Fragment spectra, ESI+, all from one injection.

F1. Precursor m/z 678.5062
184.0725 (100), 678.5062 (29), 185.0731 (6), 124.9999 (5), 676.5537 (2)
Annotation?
Likely formula C36H72NO8P ([M+H]+, ion C36H73NO8P+). Likely class: Glycerophospholipids. (p = 1.00). Elutes at 12.1 min.

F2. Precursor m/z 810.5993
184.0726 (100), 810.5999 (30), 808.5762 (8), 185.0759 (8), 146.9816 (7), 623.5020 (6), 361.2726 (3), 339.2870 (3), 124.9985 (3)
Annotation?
Likely formula C46H84NO8P ([M+H]+, ion C46H85NO8P+). Likely class: Glycerophospholipids. (p = 0.93). Elutes at 12.1 min.
Peak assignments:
623.5020 C34H72O7P+
810.5999 precursor

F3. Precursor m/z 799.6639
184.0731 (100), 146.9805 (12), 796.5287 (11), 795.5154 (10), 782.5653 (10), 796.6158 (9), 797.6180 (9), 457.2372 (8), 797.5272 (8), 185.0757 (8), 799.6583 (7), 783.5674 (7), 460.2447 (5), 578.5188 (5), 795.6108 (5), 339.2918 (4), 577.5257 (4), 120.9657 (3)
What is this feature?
Lipid SM 41:2;O2 (C46H91N2O6P, [M+H]+); chains and positions are not fixed. (p = 0.99). Elutes at 12.2 min.

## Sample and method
Organism or sample type: Homo sapiens
MS platform: maXis
This injection: material: lung tissue; extract: ethyl acetate:methanol:water 2:2:1; clinical group: cystic fibrosis
Dataset: Cystic Fibrosis Human lung tissue
Keywords: cystic fibrosis, human tissue, lung
Accession: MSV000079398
